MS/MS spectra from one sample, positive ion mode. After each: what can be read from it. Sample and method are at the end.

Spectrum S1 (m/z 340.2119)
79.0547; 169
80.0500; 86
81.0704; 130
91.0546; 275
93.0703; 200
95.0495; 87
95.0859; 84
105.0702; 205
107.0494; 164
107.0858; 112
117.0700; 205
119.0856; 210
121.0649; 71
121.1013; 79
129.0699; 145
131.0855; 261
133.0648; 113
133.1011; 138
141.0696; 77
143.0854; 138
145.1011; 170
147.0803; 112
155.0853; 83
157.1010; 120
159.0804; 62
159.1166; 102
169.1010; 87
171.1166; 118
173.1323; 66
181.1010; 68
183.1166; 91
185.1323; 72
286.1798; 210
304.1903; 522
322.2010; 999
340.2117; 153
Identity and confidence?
Ion formula C18H30NO5+; adduct and structure open. (p = 1.00). RT 6.3 min.
Assigned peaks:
340.2117 = C18H30NO5+ (precursor)
322.2010 = C18H28NO4+ (loss of H2O)
286.1798 = C18H24NO2+ (loss of 3 H2O)
185.1323 = C14H17+ (loss of C4H13NO5)
183.1166 = C14H15+ (loss of C4H15NO5)
181.1010 = C14H13+ (loss of C4H17NO5)
173.1323 = C13H17+ (loss of C5H13NO5)
171.1166 = C13H15+ (loss of C5H15NO5)
169.1010 = C13H13+ (loss of C5H17NO5)
159.1166 = C12H15+ (loss of C6H15NO5)
159.0804 = C11H11O+ (loss of C7H19NO4)
157.1010 = C12H13+ (loss of C6H17NO5)
155.0853 = C12H11+ (loss of C6H19NO5)
147.0803 = C10H11O+ (loss of C8H19NO4)
145.1011 = C11H13+ (loss of C7H17NO5)
143.0854 = C11H11+ (loss of C7H19NO5)
141.0696 = C11H9+ (loss of C7H21NO5)
133.1011 = C10H13+
133.0648 = C9H9O+
131.0855 = C10H11+
129.0699 = C10H9+
121.0649 = C8H9O+
119.0856 = C9H11+
117.0700 = C9H9+
107.0858 = C8H11+
107.0494 = C7H7O+
105.0702 = C8H9+
95.0859 = C7H11+
95.0495 = C6H7O+
93.0703 = C7H9+
91.0546 = C7H7+
81.0704 = C6H9+
80.0500 = C5H6N+
79.0547 = C6H7+

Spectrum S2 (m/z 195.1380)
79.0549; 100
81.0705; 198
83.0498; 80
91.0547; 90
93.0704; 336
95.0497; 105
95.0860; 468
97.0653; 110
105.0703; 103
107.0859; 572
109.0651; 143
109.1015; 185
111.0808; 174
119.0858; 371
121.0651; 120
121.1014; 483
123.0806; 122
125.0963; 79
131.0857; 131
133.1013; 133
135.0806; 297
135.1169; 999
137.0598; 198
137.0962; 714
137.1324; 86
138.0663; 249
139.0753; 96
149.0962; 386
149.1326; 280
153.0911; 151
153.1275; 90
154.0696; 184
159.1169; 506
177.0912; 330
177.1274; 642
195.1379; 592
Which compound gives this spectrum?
Ion formula C12H19O2+; adduct and structure open. (p = 1.00). RT 6.2 min.
Assigned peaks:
195.1379 = C12H19O2+ (precursor)
177.1274 = C12H17O+ (loss of H2O)
159.1169 = C12H15+ (loss of 2 H2O)
153.1275 = C10H17O+ (loss of C2H2O)
153.0911 = C9H13O2+ (loss of C3H6)
149.1326 = C11H17+ (loss of CH2O2)
149.0962 = C10H13O+ (loss of C2H6O)
139.0753 = C8H11O2+ (loss of C4H8)
137.1324 = C10H17+ (loss of C2H2O2)
137.0962 = C9H13O+ (loss of C3H6O)
137.0598 = C8H9O2+ (loss of C4H10)
135.1169 = C10H15+ (loss of C2H4O2)
135.0806 = C9H11O+ (loss of C3H8O)
133.1013 = C10H13+ (loss of C2H6O2)
131.0857 = C10H11+ (loss of C2H8O2)
125.0963 = C8H13O+ (loss of C4H6O)
121.0651 = C8H9O+ (loss of C4H10O)
119.0858 = C9H11+ (loss of C3H8O2)
111.0808 = C7H11O+ (loss of C5H8O)
109.1015 = C8H13+ (loss of C4H6O2)
109.0651 = C7H9O+ (loss of C5H10O)
107.0859 = C8H11+ (loss of C4H8O2)
105.0703 = C8H9+ (loss of C4H10O2)
97.0653 = C6H9O+ (loss of C6H10O)
95.0860 = C7H11+ (loss of C5H8O2)
95.0497 = C6H7O+ (loss of C6H12O)
93.0704 = C7H9+ (loss of C5H10O2)
91.0547 = C7H7+ (loss of C5H12O2)
83.0498 = C5H7O+ (loss of C7H12O)
81.0705 = C6H9+ (loss of C6H10O2)
79.0549 = C6H7+ (loss of C6H12O2)

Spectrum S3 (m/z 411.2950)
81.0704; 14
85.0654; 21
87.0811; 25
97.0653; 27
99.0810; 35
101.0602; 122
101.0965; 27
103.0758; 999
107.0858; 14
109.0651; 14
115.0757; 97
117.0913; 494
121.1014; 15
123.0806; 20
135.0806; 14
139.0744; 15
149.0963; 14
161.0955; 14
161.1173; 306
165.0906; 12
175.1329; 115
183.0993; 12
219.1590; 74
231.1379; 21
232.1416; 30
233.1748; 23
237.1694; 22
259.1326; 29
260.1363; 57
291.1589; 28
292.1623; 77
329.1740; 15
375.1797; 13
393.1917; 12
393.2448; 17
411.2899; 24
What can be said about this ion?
Likely formula C20H42O8 ([M+H]+, ion C20H43O8+). (p = 0.95). RT 6.4 min.
Assigned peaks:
219.1590 = C11H23O4+ (loss of C9H20O4)
175.1329 = C9H19O3+
161.1173 = C8H17O3+
117.0913 = C6H13O2+
115.0757 = C6H11O2+
103.0758 = C5H11O2+
101.0602 = C5H9O2+
Chance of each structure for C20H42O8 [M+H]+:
0.06 CC(O)COC(C)COC(C)COC(C)COC(C)COC(C)COCCO (in silico)
0.05 CC(CO)OCC(C)OCC(C)OCC(C)OCC(C)OCC(C)OCCO (in silico)
0.03 CCOCC(O)COC(C)COC(C)COC(C)COC(C)COC(C)CO
0.86 other

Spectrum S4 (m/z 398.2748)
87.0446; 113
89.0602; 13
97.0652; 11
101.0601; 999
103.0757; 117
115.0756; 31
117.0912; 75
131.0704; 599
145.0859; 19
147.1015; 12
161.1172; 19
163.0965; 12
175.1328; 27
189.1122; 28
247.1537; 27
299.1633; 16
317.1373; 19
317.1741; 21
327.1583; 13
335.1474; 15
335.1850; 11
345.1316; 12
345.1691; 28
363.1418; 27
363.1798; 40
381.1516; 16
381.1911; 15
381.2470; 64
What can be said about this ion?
Likely formula C18H36O8 ([M+NH4]+, ion C18H40NO8+). (p = 0.97). RT 6.4 min.
Assigned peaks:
131.0704 = C6H11O3+
117.0912 = C6H13O2+
103.0757 = C5H11O2+
101.0601 = C5H9O2+
87.0446 = C4H7O2+

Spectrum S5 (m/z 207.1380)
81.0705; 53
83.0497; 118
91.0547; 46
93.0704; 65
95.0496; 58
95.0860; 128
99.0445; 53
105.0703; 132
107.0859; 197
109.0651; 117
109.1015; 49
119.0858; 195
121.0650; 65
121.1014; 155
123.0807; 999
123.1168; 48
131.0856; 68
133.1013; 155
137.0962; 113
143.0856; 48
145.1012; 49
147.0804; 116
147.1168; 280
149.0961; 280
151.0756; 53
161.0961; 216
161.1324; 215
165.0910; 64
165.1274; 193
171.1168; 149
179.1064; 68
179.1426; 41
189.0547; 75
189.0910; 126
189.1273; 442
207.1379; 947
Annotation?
Ion formula C13H19O2+; adduct and structure open. (p = 1.00). RT 6.2 min.
Assigned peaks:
207.1379 = C13H19O2+ (precursor)
189.1273 = C13H17O+ (loss of H2O)
179.1426 = C12H19O+ (loss of CO)
179.1064 = C11H15O2+ (loss of C2H4)
171.1168 = C13H15+ (loss of 2 H2O)
165.1274 = C11H17O+ (loss of C2H2O)
165.0910 = C10H13O2+ (loss of C3H6)
161.1324 = C12H17+ (loss of CH2O2)
161.0961 = C11H13O+ (loss of C2H6O)
151.0756 = C9H11O2+ (loss of C4H8)
149.0961 = C10H13O+ (loss of C3H6O)
147.1168 = C11H15+ (loss of C2H4O2)
147.0804 = C10H11O+ (loss of C3H8O)
145.1012 = C11H13+ (loss of C2H6O2)
143.0856 = C11H11+ (loss of C2H8O2)
137.0962 = C9H13O+ (loss of C4H6O)
133.1013 = C10H13+ (loss of C3H6O2)
131.0856 = C10H11+ (loss of C3H8O2)
123.1168 = C9H15+ (loss of C4H4O2)
121.0650 = C8H9O+ (loss of C5H10O)
119.0858 = C9H11+ (loss of C4H8O2)
109.1015 = C8H13+ (loss of C5H6O2)
109.0651 = C7H9O+ (loss of C6H10O)
107.0859 = C8H11+ (loss of C5H8O2)
105.0703 = C8H9+ (loss of C5H10O2)
99.0445 = C5H7O2+ (loss of C8H12)
95.0860 = C7H11+ (loss of C6H8O2)
95.0496 = C6H7O+ (loss of C7H12O)
93.0704 = C7H9+ (loss of C6H10O2)
91.0547 = C7H7+ (loss of C6H12O2)
83.0497 = C5H7O+ (loss of C8H12O)
81.0705 = C6H9+ (loss of C7H10O2)

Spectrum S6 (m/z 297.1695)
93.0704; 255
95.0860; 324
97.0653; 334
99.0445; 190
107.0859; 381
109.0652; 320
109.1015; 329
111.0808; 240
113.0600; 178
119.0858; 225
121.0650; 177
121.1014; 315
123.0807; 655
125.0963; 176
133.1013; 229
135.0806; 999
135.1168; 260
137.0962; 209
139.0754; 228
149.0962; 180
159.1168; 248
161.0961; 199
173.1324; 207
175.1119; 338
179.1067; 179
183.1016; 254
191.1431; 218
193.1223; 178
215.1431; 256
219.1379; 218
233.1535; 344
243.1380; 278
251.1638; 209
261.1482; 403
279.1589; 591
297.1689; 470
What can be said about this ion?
Ion formula C16H25O5+; adduct and structure open. (p = 1.00). RT 6.4 min.
Assigned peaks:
297.1689 = C16H25O5+ (precursor)
279.1589 = C16H23O4+ (loss of H2O)
261.1482 = C16H21O3+ (loss of 2 H2O)
251.1638 = C15H23O3+ (loss of CH2O2)
243.1380 = C16H19O2+ (loss of 3 H2O)
233.1535 = C15H21O2+ (loss of CH2O2 + H2O)
219.1379 = C14H19O2+ (loss of C2H6O3)
215.1431 = C15H19O+ (loss of CH6O4)
193.1223 = C12H17O2+ (loss of C4H8O3)
191.1431 = C13H19O+ (loss of C3H6O4)
183.1016 = C10H15O3+ (loss of C6H10O2)
179.1067 = C11H15O2+ (loss of C5H10O3)
175.1119 = C12H15O+ (loss of C4H10O4)
173.1324 = C13H17+ (loss of C3H8O5)
161.0961 = C11H13O+ (loss of C5H12O4)
159.1168 = C12H15+ (loss of C4H10O5)
149.0962 = C10H13O+ (loss of C6H12O4)
139.0754 = C8H11O2+ (loss of C8H14O3)
137.0962 = C9H13O+ (loss of C7H12O4)
135.1168 = C10H15+ (loss of C6H10O5)
135.0806 = C9H11O+ (loss of C7H14O4)
133.1013 = C10H13+ (loss of C6H12O5)
125.0963 = C8H13O+ (loss of C8H12O4)
121.0650 = C8H9O+ (loss of C8H16O4)
119.0858 = C9H11+ (loss of C7H14O5)
113.0600 = C6H9O2+ (loss of C10H16O3)
111.0808 = C7H11O+ (loss of C9H14O4)
109.1015 = C8H13+ (loss of C8H12O5)
109.0652 = C7H9O+ (loss of C9H16O4)
107.0859 = C8H11+ (loss of C8H14O5)
99.0445 = C5H7O2+ (loss of C11H18O3)
97.0653 = C6H9O+
95.0860 = C7H11+
93.0704 = C7H9+

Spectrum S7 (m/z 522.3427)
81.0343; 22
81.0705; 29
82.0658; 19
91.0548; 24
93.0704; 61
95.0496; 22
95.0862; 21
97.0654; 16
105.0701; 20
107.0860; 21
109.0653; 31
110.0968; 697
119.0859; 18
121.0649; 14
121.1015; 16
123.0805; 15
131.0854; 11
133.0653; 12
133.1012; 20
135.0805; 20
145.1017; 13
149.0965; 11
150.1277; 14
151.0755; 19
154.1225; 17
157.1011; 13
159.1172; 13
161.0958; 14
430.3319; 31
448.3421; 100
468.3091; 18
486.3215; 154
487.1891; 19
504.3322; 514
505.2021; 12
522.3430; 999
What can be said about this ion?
Ion formula C29H48NO7+; adduct and structure open. (p = 1.00). RT 6.3 min.
Assigned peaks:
522.3430 = C29H48NO7+ (precursor)
504.3322 = C29H46NO6+ (loss of H2O)
486.3215 = C29H44NO5+ (loss of 2 H2O)
448.3421 = C27H46NO4+ (loss of C2H2O3)
430.3319 = C27H44NO3+ (loss of C2H4O4)
110.0968 = C7H12N+
109.0653 = C7H9O+
93.0704 = C7H9+
81.0705 = C6H9+

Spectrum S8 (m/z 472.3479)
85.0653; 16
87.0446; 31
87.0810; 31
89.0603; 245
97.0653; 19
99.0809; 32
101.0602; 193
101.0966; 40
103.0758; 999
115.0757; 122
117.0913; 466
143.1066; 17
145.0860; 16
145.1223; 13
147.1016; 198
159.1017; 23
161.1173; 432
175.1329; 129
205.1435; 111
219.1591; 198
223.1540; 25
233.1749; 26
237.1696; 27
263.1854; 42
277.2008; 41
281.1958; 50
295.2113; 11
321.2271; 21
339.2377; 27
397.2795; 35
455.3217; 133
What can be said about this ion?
Likely formula C22H46O9 ([M+NH4]+, ion C22H50NO9+). (p = 0.94). RT 6.4 min.
Assigned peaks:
455.3217 = C22H47O9+ (loss of NH3)
281.1958 = C13H29O6+ (loss of C9H21NO3)
219.1591 = C11H23O4+
205.1435 = C10H21O4+
175.1329 = C9H19O3+
161.1173 = C8H17O3+
147.1016 = C7H15O3+
117.0913 = C6H13O2+
115.0757 = C6H11O2+
103.0758 = C5H11O2+
101.0966 = C6H13O+
101.0602 = C5H9O2+
89.0603 = C4H9O2+

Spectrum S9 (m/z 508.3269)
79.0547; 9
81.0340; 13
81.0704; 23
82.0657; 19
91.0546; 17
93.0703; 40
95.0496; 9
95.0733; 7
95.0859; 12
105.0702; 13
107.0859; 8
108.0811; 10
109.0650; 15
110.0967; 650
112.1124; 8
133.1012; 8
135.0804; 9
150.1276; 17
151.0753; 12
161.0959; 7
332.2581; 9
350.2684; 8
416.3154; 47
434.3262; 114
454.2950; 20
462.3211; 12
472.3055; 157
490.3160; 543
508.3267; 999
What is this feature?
Ion formula C28H46NO7+; adduct and structure open. (p = 1.00). RT 6.3 min.
Assigned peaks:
508.3267 = C28H46NO7+ (precursor)
490.3160 = C28H44NO6+ (loss of H2O)
472.3055 = C28H42NO5+ (loss of 2 H2O)
434.3262 = C26H44NO4+ (loss of C2H2O3)
110.0967 = C7H12N+
93.0703 = C7H9+

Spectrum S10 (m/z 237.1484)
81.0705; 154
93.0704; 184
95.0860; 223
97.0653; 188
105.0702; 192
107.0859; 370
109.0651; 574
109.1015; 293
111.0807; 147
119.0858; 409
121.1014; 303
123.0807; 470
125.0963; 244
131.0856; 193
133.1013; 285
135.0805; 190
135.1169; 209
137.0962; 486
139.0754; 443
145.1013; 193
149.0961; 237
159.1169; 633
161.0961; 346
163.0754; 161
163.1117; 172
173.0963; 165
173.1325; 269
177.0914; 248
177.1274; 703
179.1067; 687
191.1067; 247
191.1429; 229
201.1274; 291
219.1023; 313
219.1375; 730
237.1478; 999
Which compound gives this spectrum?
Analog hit: Dihydroartemisinin | CC1CCC2C(C)C(O)OC3OC4(C)CCC1C32OO4 | [M+H-2H2O]+ | delta -12.0000 | -C. Ion formula C14H21O3+. Treat the relationship as a lead only. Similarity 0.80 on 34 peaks. RT 6.3 min.
Assigned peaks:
237.1478 = C14H21O3+ (precursor)
219.1375 = C14H19O2+ (loss of H2O)
201.1274 = C14H17O+ (loss of 2 H2O)
191.1429 = C13H19O+ (loss of CH2O2)
191.1067 = C12H15O2+ (loss of C2H6O)
179.1067 = C11H15O2+ (loss of C3H6O)
177.1274 = C12H17O+ (loss of C2H4O2)
173.1325 = C13H17+ (loss of CH2O2 + H2O)
173.0963 = C12H13O+ (loss of C2H8O2)
163.1117 = C11H15O+ (loss of C3H6O2)
161.0961 = C11H13O+ (loss of C3H8O2)
159.1169 = C12H15+ (loss of C2H6O3)
149.0961 = C10H13O+ (loss of C4H8O2)
145.1013 = C11H13+ (loss of C3H8O3)
139.0754 = C8H11O2+ (loss of C6H10O)
137.0962 = C9H13O+ (loss of C5H8O2)
135.1169 = C10H15+ (loss of C4H6O3)
135.0805 = C9H11O+ (loss of C5H10O2)
133.1013 = C10H13+ (loss of C4H8O3)
131.0856 = C10H11+ (loss of C4H10O3)
119.0858 = C9H11+ (loss of C5H10O3)
111.0807 = C7H11O+ (loss of C7H10O2)
109.1015 = C8H13+ (loss of C6H8O3)
109.0651 = C7H9O+ (loss of C7H12O2)
107.0859 = C8H11+ (loss of C6H10O3)
105.0702 = C8H9+ (loss of C6H12O3)
97.0653 = C6H9O+ (loss of C8H12O2)
95.0860 = C7H11+ (loss of C7H10O3)
93.0704 = C7H9+ (loss of C7H12O3)
81.0705 = C6H9+ (loss of C8H12O3)

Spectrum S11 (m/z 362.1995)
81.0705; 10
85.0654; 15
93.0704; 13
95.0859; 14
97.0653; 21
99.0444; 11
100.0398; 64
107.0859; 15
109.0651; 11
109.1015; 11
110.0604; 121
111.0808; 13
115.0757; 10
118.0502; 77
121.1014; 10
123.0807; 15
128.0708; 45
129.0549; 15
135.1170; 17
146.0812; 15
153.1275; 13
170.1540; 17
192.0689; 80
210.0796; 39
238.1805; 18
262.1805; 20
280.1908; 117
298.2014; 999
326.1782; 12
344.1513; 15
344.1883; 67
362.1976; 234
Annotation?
Ion C17H32NO5S+; neutral C17H31NO5S, RDBE 3; structure open. RT 6.2 min.
Assigned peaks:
362.1976 = C17H32NO5S+ (precursor)
298.2014 = C16H28NO4+ (loss of CH4OS)
280.1908 = C16H26NO3+ (loss of CH6O2S)
192.0689 = C7H14NO3S+ (loss of C10H18O2)
128.0708 = C6H10NO2+
118.0502 = C4H8NO3+
110.0604 = C6H8NO+
100.0398 = C4H6NO2+

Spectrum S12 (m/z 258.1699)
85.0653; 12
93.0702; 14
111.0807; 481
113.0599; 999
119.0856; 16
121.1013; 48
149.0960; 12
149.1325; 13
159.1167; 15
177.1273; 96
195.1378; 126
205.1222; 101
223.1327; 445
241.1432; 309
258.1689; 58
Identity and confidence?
Ion formula C13H24NO4+; adduct and structure open. Class: Lactones. (p = 1.00). RT 6.4 min.
Assigned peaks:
258.1689 = C13H24NO4+ (precursor)
241.1432 = C13H21O4+ (loss of NH3)
223.1327 = C13H19O3+ (loss of H2O + NH3)
205.1222 = C13H17O2+ (loss of 2 H2O + NH3)
195.1378 = C12H19O2+ (loss of CH5NO2)
177.1273 = C12H17O+ (loss of CH7NO3)
113.0599 = C6H9O2+ (loss of C7H15NO2)
111.0807 = C7H11O+ (loss of C6H13NO3)

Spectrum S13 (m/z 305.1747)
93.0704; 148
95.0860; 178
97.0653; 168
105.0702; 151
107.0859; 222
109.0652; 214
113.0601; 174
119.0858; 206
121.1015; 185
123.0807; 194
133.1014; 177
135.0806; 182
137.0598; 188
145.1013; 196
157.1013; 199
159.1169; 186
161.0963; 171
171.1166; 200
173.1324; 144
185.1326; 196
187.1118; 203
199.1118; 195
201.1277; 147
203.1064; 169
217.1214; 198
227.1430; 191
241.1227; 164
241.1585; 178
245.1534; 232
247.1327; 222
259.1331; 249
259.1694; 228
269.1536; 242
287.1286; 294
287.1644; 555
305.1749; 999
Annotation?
Ion formula C18H25O4+; adduct and structure open. (p = 1.00). RT 6.3 min.
Assigned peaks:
305.1749 = C18H25O4+ (precursor)
287.1644 = C18H23O3+ (loss of H2O)
269.1536 = C18H21O2+ (loss of 2 H2O)
259.1694 = C17H23O2+ (loss of CH2O2)
259.1331 = C16H19O3+ (loss of C2H6O)
247.1327 = C15H19O3+ (loss of C3H6O)
245.1534 = C16H21O2+ (loss of C2H4O2)
241.1585 = C17H21O+ (loss of CH2O2 + H2O)
241.1227 = C16H17O2+ (loss of C2H8O2)
227.1430 = C16H19O+ (loss of C2H6O3)
203.1064 = C13H15O2+ (loss of C5H10O2)
201.1277 = C14H17O+ (loss of C4H8O3)
199.1118 = C14H15O+ (loss of C4H10O3)
187.1118 = C13H15O+ (loss of C5H10O3)
185.1326 = C14H17+ (loss of C4H8O4)
173.1324 = C13H17+ (loss of C5H8O4)
171.1166 = C13H15+ (loss of C5H10O4)
161.0963 = C11H13O+ (loss of C7H12O3)
159.1169 = C12H15+ (loss of C6H10O4)
157.1013 = C12H13+ (loss of C6H12O4)
145.1013 = C11H13+ (loss of C7H12O4)
137.0598 = C8H9O2+ (loss of C10H16O2)
135.0806 = C9H11O+ (loss of C9H14O3)
133.1014 = C10H13+ (loss of C8H12O4)
119.0858 = C9H11+ (loss of C9H14O4)
113.0601 = C6H9O2+ (loss of C12H16O2)
109.0652 = C7H9O+ (loss of C11H16O3)
107.0859 = C8H11+ (loss of C10H14O4)
105.0702 = C8H9+
97.0653 = C6H9O+
95.0860 = C7H11+
93.0704 = C7H9+

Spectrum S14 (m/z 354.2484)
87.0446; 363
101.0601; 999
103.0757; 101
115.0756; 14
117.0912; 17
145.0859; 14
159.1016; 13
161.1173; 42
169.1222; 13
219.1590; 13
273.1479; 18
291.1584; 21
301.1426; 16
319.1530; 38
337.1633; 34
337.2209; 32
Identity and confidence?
Likely formula C16H32O7 ([M+NH4]+, ion C16H36NO7+). (p = 0.97). RT 6.4 min.
Assigned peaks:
161.1173 = C8H17O3+ (loss of C8H19NO4)
103.0757 = C5H11O2+
101.0601 = C5H9O2+
87.0446 = C4H7O2+

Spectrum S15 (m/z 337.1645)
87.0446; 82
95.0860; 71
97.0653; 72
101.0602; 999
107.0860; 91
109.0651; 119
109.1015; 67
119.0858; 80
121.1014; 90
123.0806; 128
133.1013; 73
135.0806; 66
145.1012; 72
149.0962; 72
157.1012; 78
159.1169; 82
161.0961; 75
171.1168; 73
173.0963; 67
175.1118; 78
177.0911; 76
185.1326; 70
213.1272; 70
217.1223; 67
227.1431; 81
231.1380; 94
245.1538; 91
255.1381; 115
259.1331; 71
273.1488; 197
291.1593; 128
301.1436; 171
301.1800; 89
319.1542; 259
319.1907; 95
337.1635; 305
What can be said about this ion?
Likely formula C18H24O6 ([M+H]+, ion C18H25O6+). (p = 0.92). RT 6.2 min.
Assigned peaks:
337.1635 = C18H25O6+ (precursor)
319.1542 = C18H23O5+ (loss of H2O)
301.1436 = C18H21O4+ (loss of 2 H2O)
291.1593 = C17H23O4+ (loss of CH2O2)
273.1488 = C17H21O3+ (loss of CH2O2 + H2O)
259.1331 = C16H19O3+ (loss of C2H6O3)
255.1381 = C17H19O2+ (loss of CH6O4)
245.1538 = C16H21O2+ (loss of C2H4O4)
231.1380 = C15H19O2+ (loss of C3H6O4)
227.1431 = C16H19O+ (loss of C2H6O5)
217.1223 = C14H17O2+ (loss of C4H8O4)
213.1272 = C15H17O+ (loss of C3H8O5)
185.1326 = C14H17+ (loss of C4H8O6)
177.0911 = C11H13O2+ (loss of C7H12O4)
175.1118 = C12H15O+ (loss of C6H10O5)
173.0963 = C12H13O+ (loss of C6H12O5)
171.1168 = C13H15+ (loss of C5H10O6)
161.0961 = C11H13O+ (loss of C7H12O5)
159.1169 = C12H15+ (loss of C6H10O6)
157.1012 = C12H13+ (loss of C6H12O6)
149.0962 = C10H13O+ (loss of C8H12O5)
145.1012 = C11H13+ (loss of C7H12O6)
135.0806 = C9H11O+
133.1013 = C10H13+
119.0858 = C9H11+
109.1015 = C8H13+
109.0651 = C7H9O+
107.0860 = C8H11+
101.0602 = C5H9O2+
97.0653 = C6H9O+
95.0860 = C7H11+
87.0446 = C4H7O2+

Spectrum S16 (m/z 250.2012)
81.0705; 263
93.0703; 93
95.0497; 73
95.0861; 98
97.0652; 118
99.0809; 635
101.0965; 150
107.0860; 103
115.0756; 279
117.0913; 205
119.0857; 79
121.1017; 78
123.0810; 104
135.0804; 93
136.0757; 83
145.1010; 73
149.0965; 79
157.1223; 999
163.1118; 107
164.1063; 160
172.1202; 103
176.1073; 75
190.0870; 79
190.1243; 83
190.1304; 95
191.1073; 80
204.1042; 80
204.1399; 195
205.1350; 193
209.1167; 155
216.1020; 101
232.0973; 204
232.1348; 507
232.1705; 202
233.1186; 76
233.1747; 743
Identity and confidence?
Ion formula C12H28NO4+; adduct and structure open. This ion alone may not settle the call. (p = 0.92). RT 6.4 min.
Assigned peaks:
233.1747 = C12H25O4+ (loss of NH3)
157.1223 = C9H17O2+ (loss of C3H11NO2)
135.0804 = C9H11O+ (loss of C3H17NO3)
119.0857 = C9H11+ (loss of C3H17NO4)
117.0913 = C6H13O2+ (loss of C6H15NO2)
115.0756 = C6H11O2+ (loss of C6H17NO2)
107.0860 = C8H11+ (loss of C4H17NO4)
101.0965 = C6H13O+ (loss of C6H15NO3)
99.0809 = C6H11O+ (loss of C6H17NO3)
97.0652 = C6H9O+ (loss of C6H19NO3)
95.0861 = C7H11+ (loss of C5H17NO4)
95.0497 = C6H7O+ (loss of C6H21NO3)
93.0703 = C7H9+ (loss of C5H19NO4)
81.0705 = C6H9+ (loss of C6H19NO4)

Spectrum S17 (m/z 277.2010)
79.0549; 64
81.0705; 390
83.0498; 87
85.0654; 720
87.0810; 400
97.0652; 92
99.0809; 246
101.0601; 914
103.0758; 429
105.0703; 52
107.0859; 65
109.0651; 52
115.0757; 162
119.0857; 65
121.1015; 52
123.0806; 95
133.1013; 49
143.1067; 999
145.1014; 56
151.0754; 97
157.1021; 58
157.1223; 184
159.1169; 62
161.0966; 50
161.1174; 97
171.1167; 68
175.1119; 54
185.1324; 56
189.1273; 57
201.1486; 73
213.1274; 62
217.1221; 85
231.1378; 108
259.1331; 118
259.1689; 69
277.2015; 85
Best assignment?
Ion formula C14H29O5+; adduct and structure open. This ion alone may not settle the call. (p = 0.94). RT 6.4 min.
Assigned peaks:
277.2015 = C14H29O5+ (precursor)
201.1486 = C11H21O3+ (loss of C3H8O2)
189.1273 = C13H17O+ (loss of CH12O4)
175.1119 = C12H15O+ (loss of C2H14O4)
161.1174 = C8H17O3+ (loss of C6H12O2)
161.0966 = C11H13O+ (loss of C3H16O4)
159.1169 = C12H15+ (loss of C2H14O5)
157.1223 = C9H17O2+ (loss of C5H12O3)
151.0754 = C9H11O2+ (loss of C5H18O3)
145.1014 = C11H13+ (loss of C3H16O5)
143.1067 = C8H15O2+ (loss of C6H14O3)
133.1013 = C10H13+ (loss of C4H16O5)
119.0857 = C9H11+ (loss of C5H18O5)
115.0757 = C6H11O2+ (loss of C8H18O3)
109.0651 = C7H9O+ (loss of C7H20O4)
107.0859 = C8H11+ (loss of C6H18O5)
105.0703 = C8H9+ (loss of C6H20O5)
103.0758 = C5H11O2+ (loss of C9H18O3)
101.0601 = C5H9O2+ (loss of C9H20O3)
99.0809 = C6H11O+ (loss of C8H18O4)
97.0652 = C6H9O+ (loss of C8H20O4)
87.0810 = C5H11O+ (loss of C9H18O4)
85.0654 = C5H9O+ (loss of C9H20O4)
83.0498 = C5H7O+ (loss of C9H22O4)
81.0705 = C6H9+ (loss of C8H20O5)
79.0549 = C6H7+ (loss of C8H22O5)

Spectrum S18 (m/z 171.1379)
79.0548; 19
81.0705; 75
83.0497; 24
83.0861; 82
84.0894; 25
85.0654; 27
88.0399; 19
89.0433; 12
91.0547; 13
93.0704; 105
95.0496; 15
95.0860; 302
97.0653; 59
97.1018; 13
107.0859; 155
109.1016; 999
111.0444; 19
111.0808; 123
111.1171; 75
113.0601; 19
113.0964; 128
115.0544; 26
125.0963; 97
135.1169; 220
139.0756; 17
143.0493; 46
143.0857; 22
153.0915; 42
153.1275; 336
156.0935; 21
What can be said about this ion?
Likely formula C10H18O2 ([M+H]+, ion C10H19O2+). (p = 0.97). RT 6.3 min.
Assigned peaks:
153.1275 = C10H17O+ (loss of H2O)
135.1169 = C10H15+ (loss of 2 H2O)
125.0963 = C8H13O+ (loss of C2H6O)
113.0964 = C7H13O+ (loss of C3H6O)
111.1171 = C8H15+ (loss of C2H4O2)
111.0808 = C7H11O+ (loss of C3H8O)
109.1016 = C8H13+ (loss of C2H6O2)
107.0859 = C8H11+ (loss of C2H8O2)
97.0653 = C6H9O+ (loss of C4H10O)
95.0860 = C7H11+ (loss of C3H8O2)
93.0704 = C7H9+ (loss of C3H10O2)
83.0861 = C6H11+ (loss of C4H8O2)
81.0705 = C6H9+ (loss of C4H10O2)

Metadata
Species named by the depositors: Bacillariophyta
MS platform: Q Exactive
Preparation in this study: Culture extracts concentrated by PPL solid-phase extraction; analysed on a Q Exactive LC-MS.
Extract: PPL solid-phase extraction
Title: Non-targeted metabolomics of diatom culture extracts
Keywords: Diatom, Exometabolome, Environmental Metabolomics
